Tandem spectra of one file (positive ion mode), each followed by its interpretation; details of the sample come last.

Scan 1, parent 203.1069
[(72.966 6); (91.054 14) <C7H7+>; (95.050 7) <C6H7O+>; (105.070 9) <C8H9+>; (117.070 7) <C9H9+>; (119.086 7) <C9H11+>; (129.070 43) <C10H9+>; (133.065 33) <C9H9O+>; (138.055 7); (142.078 9) <C11H10+•>; (143.086 42) <C11H11+>; (147.080 8) <C10H11O+>; (157.101 45) <C12H13+>; (159.081 30) <C11H11O+>; (161.096 8) <C11H13O+>; (175.075 9) <C11H11O2+>; (175.112 24) <C12H15O+>; (183.224 7); (185.096 27) <C13H13O+>; (192.911 28); (203.107 100) <C13H15O2+ precursor>]
Annotation: Composition C13H15O2+; not identified further. Estimated probability 1.00. Retention 259 s.

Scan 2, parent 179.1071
[(56.965 57); (72.937 11); (79.055 7) <C6H7+>; (81.034 100) <C5H5O+>; (81.070 13) <C6H9+>; (91.054 36) <C7H7+>; (95.049 21) <C6H7O+>; (95.085 6) <C7H11+>; (97.992 27); (102.948 14); (105.070 37) <C8H9+>; (109.065 10) <C7H9O+>; (114.948 8); (116.002 13); (116.972 34); (119.049 30) <C8H7O+>; (119.086 33) <C9H11+>; (129.070 6) <C10H9+>; (132.959 7); (133.064 7) <C9H9O+>; (133.101 19) <C10H13+>; (137.060 8) <C8H9O2+>; (138.958 8); (140.951 7); (155.975 81); (156.970 13); (161.096 10) <C11H13O+>; (179.107 62) <C11H15O2+ precursor>]
Annotation: Composition C11H15O2+; not identified further. Estimated probability 0.99. Retention 238 s.

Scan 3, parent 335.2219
[(55.055 26) <C4H7+>; (71.086 10) <C5H11+>; (79.055 21) <C6H7+>; (81.034 10) <C5H5O+>; (81.070 9) <C6H9+>; (83.049 36) <C5H7O+>; (91.054 16) <C7H7+>; (93.070 34) <C7H9+>; (99.044 18) <C5H7O2+>; (101.060 100) <C5H9O2+>; (105.070 18) <C8H9+>; (107.086 9) <C8H11+>; (111.044 85) <C6H7O2+>; (119.086 13) <C9H11+>; (121.065 38) <C8H9O+>; (127.039 9) <C6H7O3+>; (129.054 36) <C6H9O3+>; (131.086 10) <C10H11+>; (133.101 10) <C10H13+>; (147.081 46) <C10H11O+>; (173.133 20) <C13H17+>; (181.086 26) <C10H13O3+>; (189.164 9) <C14H21+>; (191.144 20) <C13H19O+>; (233.154 19) <C15H21O2+>; (299.200 20) <C20H27O2+>; (317.211 34) <C20H29O3+>; (335.222 18) <C20H31O4+ precursor>]
Annotation: Composition C20H31O4+; not identified further. Estimated probability 1.00. Retention 233 s.
Candidates, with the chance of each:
- PGI2, CCCCCC(O)C=CC1C(O)CC2OC(=CCCCC(=O)O)CC21 as [M+H-H2O]+, p=0.25
- 6-keto-PGF1a, CCCCCC(O)C=CC1C(O)CC(O)C1CC(=O)CCCCC(=O)O as [M+H-2H2O]+, p=0.08
- something else, p=0.67

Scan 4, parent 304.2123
[(55.980 2); (57.004 3); (58.901 2); (60.081 11) <C3H10N+>; (61.924 2); (85.029 100) <C4H5O2+>; (97.102 5) <C7H13+>; (103.039 4) <C4H7O3+>; (125.096 5) <C8H13O+>; (145.049 11) <C6H9O4+>; (219.761 3); (224.269 3); (234.028 3); (245.138 3); (304.213 56) <C15H30NO5+ precursor>]
Annotation: acylcarnitine; CAR 8:0;O; C15H29NO5; [M+H]+. The places of the oxygens and of any double bond are not determined. Retention 175 s.

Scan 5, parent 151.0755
[(55.018 5) <C3H3O+>; (57.034 1); (67.055 8) <C5H7+>; (68.952 1); (68.963 2); (79.054 13) <C6H7+>; (81.034 5) <C5H5O+>; (81.070 20) <C6H9+>; (83.049 2); (85.029 1); (89.940 1); (91.054 2) <C7H7+>; (93.070 4) <C7H9+>; (94.073 1); (95.049 50) <C6H7O+>; (95.086 12) <C7H11+>; (105.070 56) <C8H9+>; (106.073 2); (107.049 2); (109.065 50) <C7H9O+>; (110.976 1); (118.968 2); (123.081 34) <C8H11O+>; (128.986 2); (133.065 30) <C9H9O+>; (134.068 2); (148.977 1); (151.076 100) <C9H11O2+ precursor>]
Annotation: Composition C9H11O2+; not identified further. Estimated probability 1.00. Retention 220 s.

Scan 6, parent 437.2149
[(96.018 12); (109.026 100) <C4H6NaO2+>; (123.005 41) <C4H4NaO3+>; (139.037 13) <C5H8NaO3+>; (165.053 13) <C7H10NaO3+>; (177.881 10); (179.104 12) <C9H16NaO2+>; (209.079 51) <C9H14NaO4+>; (251.091 21) <C13H15O5+>; (263.089 23) <C12H16NaO5+>; (266.208 11); (266.899 13); (293.100 23) <C13H18NaO6+>; (328.713 12); (419.203 18) <C21H32NaO7+>]
Annotation: Ion C21H34NaO8+, likely [M+Na]+ of C21H34O8; structure open. Estimated probability 0.93. Retention 286 s.
Candidates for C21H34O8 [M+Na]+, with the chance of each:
- CCCCCC(C=CC(OO)C1CC(C=CC=CCCCC(=O)OC)OO1)OO, p=0.06
- CC1=C(C)OC(=O)C(CC=CO)C(C)C(O)C(O)C(C)(O)CC(C)C(=O)C(O)C1, p=0.06
- CCCCCC(C=CC=CC=CC1CC(C(CCCC(=O)OC)OO)OO1)OO, p=0.06
- something else, p=0.82

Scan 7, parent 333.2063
[(55.055 10) <C4H7+>; (67.055 10) <C5H7+>; (69.070 10) <C5H9+>; (71.086 38) <C5H11+>; (81.070 11) <C6H9+>; (87.044 13) <C4H7O2+>; (91.054 15) <C7H7+>; (93.070 13) <C7H9+>; (99.081 48) <C6H11O+>; (101.060 25) <C5H9O2+>; (105.070 29) <C8H9+>; (107.049 15) <C7H7O+>; (107.086 11) <C8H11+>; (111.044 25) <C6H7O2+>; (117.070 14) <C9H9+>; (121.065 13) <C8H9O+>; (129.055 13) <C6H9O3+>; (131.086 11) <C10H11+>; (143.085 10) <C11H11+>; (145.101 10) <C11H13+>; (157.101 12) <C12H13+>; (171.117 13) <C13H15+>; (189.128 14) <C13H17O+>; (199.112 11) <C14H15O+>; (203.143 21) <C14H19O+>; (217.123 11) <C14H17O2+>; (315.196 39) <C20H27O3+>; (333.205 100) <C20H29O4+ precursor>]
Annotation: Composition C20H29O4+; not identified further. Estimated probability 1.00. Retention 299 s.

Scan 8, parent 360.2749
[(60.081 5) <C3H10N+>; (85.029 100) <C4H5O2+>; (92.121 4); (93.070 5) <C7H9+>; (97.101 4) <C7H13+>; (99.080 3); (173.911 4); (329.176 5); (360.274 51) <C19H38NO5+ precursor>]
Annotation: Lipid: CAR 12:0;O (C19H37NO5, [M+H]+). The places of the oxygens and of any double bond are not determined. Retention 279 s.

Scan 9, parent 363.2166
[(57.034 11) <C3H5O+>; (67.055 8) <C5H7+>; (79.055 17) <C6H7+>; (81.070 10) <C6H9+>; (91.055 10) <C7H7+>; (93.070 19) <C7H9+>; (95.050 9) <C6H7O+>; (97.065 10) <C6H9O+>; (99.081 18) <C6H11O+>; (101.060 17) <C5H9O2+>; (107.050 23) <C7H7O+>; (119.086 19) <C9H11+>; (121.065 10) <C8H9O+>; (125.060 9) <C7H9O2+>; (129.055 16) <C6H9O3+>; (133.066 10) <C9H9O+>; (135.081 9) <C9H11O+>; (147.081 17) <C10H11O+>; (151.112 8) <C10H15O+>; (159.081 25) <C11H11O+>; (163.076 9) <C10H11O2+>; (233.155 10); (271.170 21) <C18H23O2+>; (289.181 26) <C18H25O3+>; (313.181 29) <C20H25O3+>; (331.191 30) <C20H27O4+>; (345.208 24); (363.216 100) <C21H31O5+ precursor>]
Annotation: Composition C21H31O5+; not identified further. Estimated probability 0.98. Retention 275 s.

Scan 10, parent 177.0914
[(56.966 3); (79.055 8) <C6H7+>; (91.054 14) <C7H7+>; (93.070 8) <C7H9+>; (105.070 27) <C8H9+>; (117.070 100) <C9H9+>; (118.073 7); (119.049 18) <C8H7O+>; (119.086 16) <C9H11+>; (121.065 22) <C8H9O+>; (128.951 8); (131.086 18) <C10H11+>; (133.065 5) <C9H9O+>; (134.056 4); (135.081 28) <C9H11O+>; (135.945 4); (144.058 5); (146.962 6); (149.097 21) <C10H13O+>; (153.937 5); (159.081 17) <C11H11O+>; (159.116 5); (172.953 9); (177.091 95) <C11H13O2+ precursor>]
Annotation: Composition C11H13O2+; not identified further. Estimated probability 0.99. Retention 201 s.

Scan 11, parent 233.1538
[(70.880 13); (84.960 22); (91.055 24) <C7H7+>; (93.021 16); (105.070 24) <C8H9+>; (117.070 32) <C9H9+>; (119.085 23) <C9H11+>; (121.028 16) <C7H5O2+>; (131.085 71) <C10H11+>; (145.101 24) <C11H13+>; (155.012 17); (159.081 60) <C11H11O+>; (173.096 34) <C12H13O+>; (173.132 25) <C13H17+>; (190.926 17); (217.159 37); (233.154 100) <C15H21O2+ precursor>]
Annotation: Composition C15H21O2+; not identified further. Estimated probability 0.99. Retention 256 s.

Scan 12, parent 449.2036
[(51.045 5); (70.066 100) <C4H8N+>; (71.050 5) <C4H7O+>; (123.081 20) <C8H11O+>; (141.092 26) <C8H13O2+>; (141.103 42) <C7H13N2O+>; (166.087 10) <C9H12NO2+>; (169.098 9) <C8H13N2O2+>; (269.116 5); (281.116 8); (284.125 12) <C12H18N3O5+>]
Annotation: Ion C21H29N4O7+, likely [M+H]+ of C21H28N4O7; structure open. Class: Polypeptides. Estimated probability 0.96. Retention 127 s.
Candidates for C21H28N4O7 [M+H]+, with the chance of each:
- CC(NC(=O)C1CCCN1)C(=O)NC(CC(=O)O)C(=O)NC(Cc1ccccc1)C(=O)O (in silico), p=0.15
- CC(N)C(=O)N1CCCC1C(=O)NC(CC(=O)O)C(=O)NC(Cc1ccccc1)C(=O)O (in silico), p=0.09
- something else, p=0.76

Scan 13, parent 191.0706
[(55.018 7) <C3H3O+>; (56.944 4); (72.010 5); (81.070 5); (91.054 7) <C7H7+>; (117.070 22) <C9H9+>; (121.029 52) <C7H5O2+>; (121.065 5) <C8H9O+>; (131.050 6) <C9H7O+>; (131.086 26); (133.065 7) <C9H9O+>; (135.081 7) <C9H11O+>; (145.065 11) <C10H9O+>; (145.101 11); (147.044 11) <C9H7O2+>; (147.081 8) <C10H11O+>; (163.076 100) <C10H11O2+>; (191.071 43) <C11H11O3+ precursor>]
Annotation: Composition C11H11O3+; not identified further. Estimated probability 1.00. Retention 183 s.

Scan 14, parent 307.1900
[(55.935 6); (67.055 8) <C5H7+>; (69.070 6) <C5H9+>; (71.086 8) <C5H11+>; (79.025 6); (79.055 7) <C6H7+>; (81.070 9) <C6H9+>; (81.889 6); (109.065 8) <C7H9O+>; (115.972 6); (135.080 7) <C9H11O+>; (226.954 7); (289.180 100) <C18H25O3+>; (307.191 88) <C18H27O4+ precursor>]
Annotation: Composition C18H27O4+; not identified further. Estimated probability 0.93. Retention 265 s.

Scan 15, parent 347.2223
[(71.086 71) <C5H11+>; (79.055 46) <C6H7+>; (81.070 42) <C6H9+>; (93.070 48) <C7H9+>; (95.086 35) <C7H11+>; (99.081 42) <C6H11O+>; (101.060 49) <C5H9O2+>; (105.070 42) <C8H9+>; (107.050 59) <C7H7O+>; (111.044 67) <C6H7O2+>; (115.076 41) <C6H11O2+>; (117.070 37) <C9H9+>; (119.086 41) <C9H11+>; (121.065 39) <C8H9O+>; (129.055 48) <C6H9O3+>; (129.071 40) <C10H9+>; (131.086 46) <C10H11+>; (147.081 36) <C10H11O+>; (149.060 38) <C9H9O2+>; (151.112 41) <C10H15O+>; (159.081 62) <C11H11O+>; (201.092 36) <C13H13O2+>; (203.144 35) <C14H19O+>; (217.124 45) <C14H17O2+>; (315.196 100) <C20H27O3+>; (329.211 42) <C21H29O3+>; (329.251 35); (347.223 100) <C21H31O4+ precursor>]
Annotation: Composition C21H31O4+; not identified further. Estimated probability 0.99. Retention 314 s.

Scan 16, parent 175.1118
[(61.019 2); (67.055 3) <C5H7+>; (79.055 2) <C6H7+>; (81.071 4) <C6H9+>; (91.054 21) <C7H7+>; (92.904 3); (105.070 17) <C8H9+>; (107.050 4) <C7H7O+>; (119.086 31) <C9H11+>; (120.966 3); (129.070 23) <C10H9+>; (131.086 13) <C10H11+>; (133.066 12) <C9H9O+>; (133.102 14) <C10H13+>; (133.931 15); (142.078 5) <C11H10+•>; (143.980 4); (147.045 3); (147.081 6) <C10H11O+>; (147.117 6) <C11H15+>; (151.929 2); (151.941 18); (157.102 11) <C12H13+>; (175.112 100) <C12H15O+ precursor>]
Annotation: Composition C12H15O+; not identified further. Estimated probability 1.00. Retention 260 s.

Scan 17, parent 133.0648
[(53.039 1); (55.018 2); (57.935 1); (72.937 2); (74.938 15); (79.055 15) <C6H7+>; (89.002 9); (90.001 1); (90.948 1); (91.054 21) <C7H7+>; (92.904 1); (92.948 6); (98.007 5); (103.055 11) <C8H7+>; (105.070 100) <C8H9+>; (106.073 5); (115.054 2); (115.964 13); (117.959 1); (118.967 1); (133.065 99) <C9H9O+ precursor>]
Annotation: Composition C9H9O+; not identified further. Class: Benzene and substituted derivatives. Estimated probability 1.00. Retention 238 s.

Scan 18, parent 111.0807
[(53.039 4) <C4H5+>; (55.019 1); (55.055 4) <C4H7+>; (55.935 1); (56.965 1); (69.034 1); (69.934 5); (70.942 9); (70.958 9); (71.050 1); (79.055 50) <C6H7+>; (81.034 1); (81.070 24) <C6H9+>; (82.074 1); (83.049 3) <C5H7O+>; (87.004 6); (88.004 7); (88.953 3); (88.969 3); (89.002 3); (91.054 1); (93.070 1); (95.049 1); (96.057 3); (97.010 4); (98.008 1); (111.081 100) <C7H11O+ precursor>]
Annotation: Composition C7H11O+; not identified further. Estimated probability 0.91. Retention 182 s.

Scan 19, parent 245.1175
[(107.049 8) <C7H7O+>; (129.070 9) <C10H9+>; (171.080 32) <C12H11O+>; (185.097 15) <C13H13O+>; (198.930 7); (213.092 40) <C14H13O2+>; (217.124 6); (228.106 7); (245.118 100) <C15H17O3+ precursor>]
Annotation: Composition C15H17O3+; not identified further. Estimated probability 1.00. Retention 241 s.

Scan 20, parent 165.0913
[(62.896 2); (67.055 5) <C5H7+>; (79.054 3); (81.034 100) <C5H5O+>; (81.070 4); (83.049 3); (83.930 4); (91.054 19) <C7H7+>; (93.070 8) <C7H9+>; (95.049 4) <C6H7O+>; (97.028 3); (105.070 4); (109.065 3); (109.102 3); (115.964 12); (116.972 3); (117.070 2); (119.086 25) <C9H11+>; (120.081 3); (121.065 24) <C8H9O+>; (123.044 3); (123.072 2); (123.081 12) <C8H11O+>; (133.975 3); (137.096 31) <C9H13O+>; (142.967 82); (147.081 9) <C10H11O+>; (165.091 42) <C10H13O2+ precursor>]
Annotation: Composition C10H13O2+; not identified further. Estimated probability 1.00. Retention 209 s.

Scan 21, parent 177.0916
[(55.935 7); (58.066 5); (68.059 4); (68.997 3); (76.894 3); (79.054 5) <C6H7+>; (88.022 4); (91.055 25) <C7H7+>; (93.070 5) <C7H9+>; (96.111 4); (103.054 4) <C8H7+>; (105.070 6) <C8H9+>; (117.070 95) <C9H9+>; (119.050 8) <C8H7O+>; (128.951 11); (130.114 5); (131.086 64) <C10H11+>; (132.027 5); (133.065 6) <C9H9O+>; (135.081 9) <C9H11O+>; (135.945 5); (146.961 6); (149.097 16) <C10H13O+>; (159.081 23) <C11H11O+>; (172.952 11); (177.091 100) <C11H13O2+ precursor>]
Annotation: Composition C11H13O2+; not identified further. Estimated probability 1.00. Retention 171 s.

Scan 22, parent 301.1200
[(50.917 3); (57.909 4); (226.074 33) <C13H10N2O2+•>; (227.119 5) <C14H15N2O+>; (229.097 14) <C13H13N2O2+>; (240.090 7); (241.097 100) <C14H13N2O2+>; (242.101 5); (255.114 39) <C15H15N2O2+>; (283.108 50) <C16H15N2O3+>]
Annotation: Ion C16H17N2O4+, likely [M+H]+ of C16H16N2O4; structure open. Estimated probability 0.92. Retention 213 s.
Candidates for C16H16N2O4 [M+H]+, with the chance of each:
- C=CC1=C(C)C(=CC2=NC(=O)C(CCC(=O)O)=C2C)NC1=O, p=0.16
- something else, p=0.84

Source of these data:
Species: Mus musculus
MS platform: Q Exactive
Sample metadata: sex: female; extract: methanol-water (1:1); material: uterus; method: C18 reverse phase, positive ESI, Q Exactive
Project: ABX 3D Mouse Plates 17-21
Keywords: Antibiotics, mouse models
